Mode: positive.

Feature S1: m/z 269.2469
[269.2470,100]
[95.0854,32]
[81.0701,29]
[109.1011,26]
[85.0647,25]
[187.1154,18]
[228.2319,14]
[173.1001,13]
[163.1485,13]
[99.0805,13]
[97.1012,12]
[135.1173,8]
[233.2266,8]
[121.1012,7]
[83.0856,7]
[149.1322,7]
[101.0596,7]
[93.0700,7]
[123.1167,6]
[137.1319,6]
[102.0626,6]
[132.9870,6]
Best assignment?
The ion is C17H33O2+. tR 330 s.
Peak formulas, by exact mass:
81.0701 C6H9+
83.0856 C6H11+
85.0647 C5H9O+
93.0700 C7H9+
95.0854 C7H11+
97.1012 C7H13+
99.0805 C6H11O+
101.0596 C5H9O2+
109.1011 C8H13+
121.1012 C9H13+
123.1167 C9H15+
135.1173 C10H15+
137.1319 C10H17+
233.2266 C17H29+
269.2470 C17H33O2+ (precursor)

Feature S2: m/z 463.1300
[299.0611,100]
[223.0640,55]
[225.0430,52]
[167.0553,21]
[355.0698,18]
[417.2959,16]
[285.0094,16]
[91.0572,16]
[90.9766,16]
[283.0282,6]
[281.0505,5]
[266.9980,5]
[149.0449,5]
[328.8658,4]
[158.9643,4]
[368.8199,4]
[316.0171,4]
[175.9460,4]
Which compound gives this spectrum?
The ion is C23H22F3N2O3S+. tR 334 s.
Peak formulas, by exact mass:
91.0572 C4H11S+

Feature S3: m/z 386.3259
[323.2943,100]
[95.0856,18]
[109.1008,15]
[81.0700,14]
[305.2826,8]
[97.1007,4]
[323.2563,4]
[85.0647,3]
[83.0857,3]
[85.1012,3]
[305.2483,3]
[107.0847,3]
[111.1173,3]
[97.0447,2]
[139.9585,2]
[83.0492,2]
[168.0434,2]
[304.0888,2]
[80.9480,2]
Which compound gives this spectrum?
Best ion formula, uncertain: C22H44NO4+. tR 336 s.
Peak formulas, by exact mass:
81.0700 C6H9+
95.0856 C7H11+
97.1007 C7H13+
109.1008 C8H13+
305.2826 C21H37O+
323.2943 C21H39O2+

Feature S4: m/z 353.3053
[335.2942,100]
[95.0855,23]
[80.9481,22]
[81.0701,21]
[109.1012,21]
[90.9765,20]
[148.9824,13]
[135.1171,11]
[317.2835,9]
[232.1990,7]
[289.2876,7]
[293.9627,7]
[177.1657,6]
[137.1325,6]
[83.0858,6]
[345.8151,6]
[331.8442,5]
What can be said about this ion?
The ion is C22H41O3+. tR 339 s.
Peak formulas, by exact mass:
81.0701 C6H9+
83.0858 C6H11+
95.0855 C7H11+
109.1012 C8H13+
135.1171 C10H15+
137.1325 C10H17+
289.2876 C21H37+
317.2835 C22H37O+
335.2942 C22H39O2+

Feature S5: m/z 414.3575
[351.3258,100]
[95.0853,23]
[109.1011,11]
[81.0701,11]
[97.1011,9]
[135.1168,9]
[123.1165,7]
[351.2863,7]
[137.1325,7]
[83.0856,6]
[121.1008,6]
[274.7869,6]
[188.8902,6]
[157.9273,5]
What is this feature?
Best ion formula, uncertain: C24H48NO4+. tR 343 s.
Peak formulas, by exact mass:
81.0701 C6H9+
83.0856 C6H11+
95.0853 C7H11+
97.1011 C7H13+
109.1011 C8H13+
121.1008 C9H13+
123.1165 C9H15+
135.1168 C10H15+
137.1325 C10H17+
351.3258 C23H43O2+

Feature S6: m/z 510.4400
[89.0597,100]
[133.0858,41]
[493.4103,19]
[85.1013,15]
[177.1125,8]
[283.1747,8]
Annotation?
C27H60NO7+; most likely C27H56O7 as [M+NH4]+. No structure assigned. Class: Organooxygen compounds. tR 348 s.
Peak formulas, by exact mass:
85.1013 C6H13+
283.1747 C12H27O7+
493.4103 C27H57O7+
Candidates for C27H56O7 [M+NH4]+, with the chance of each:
0.50 CCCCCCCCCCCCCCCOCCOCCOCCOCCOCCOCCO
0.50 something else

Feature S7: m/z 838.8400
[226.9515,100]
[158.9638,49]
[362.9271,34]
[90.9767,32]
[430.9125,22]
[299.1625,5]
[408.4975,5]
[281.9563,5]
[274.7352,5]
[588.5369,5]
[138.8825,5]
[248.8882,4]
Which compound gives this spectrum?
Not annotated. tR 452 s.

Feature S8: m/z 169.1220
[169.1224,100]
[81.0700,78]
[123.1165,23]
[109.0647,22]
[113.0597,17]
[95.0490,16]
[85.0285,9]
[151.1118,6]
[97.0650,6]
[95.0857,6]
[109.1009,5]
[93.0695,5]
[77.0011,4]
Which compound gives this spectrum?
C10H17O2+; most likely C10H16O2 as [M+H]+. No structure assigned. tR 510 s.
Peak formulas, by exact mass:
81.0700 C6H9+
85.0285 C4H5O2+
93.0695 C7H9+
95.0490 C6H7O+
95.0857 C7H11+
97.0650 C6H9O+
109.0647 C7H9O+
109.1009 C8H13+
113.0597 C6H9O2+
123.1165 C9H15+
151.1118 C10H15O+
169.1224 C10H17O2+ (precursor)
Candidates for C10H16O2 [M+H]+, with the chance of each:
0.09 Massoia lactone, CCCCCC1CC=CC(=O)O1
0.09 Chrysanthemic acid, CC(C)=CC1C(C(=O)O)C1(C)C
0.07 4,5-Epoxy-(E)-2-decenal, CCCCCC1OC1C=CC=O
0.05 diosphenol, CC1=C(O)C(=O)C(C(C)C)CC1
0.70 something else

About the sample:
MS platform: Q-Exactive
Run type: blank
Project: Corn Time Laps II
Accession: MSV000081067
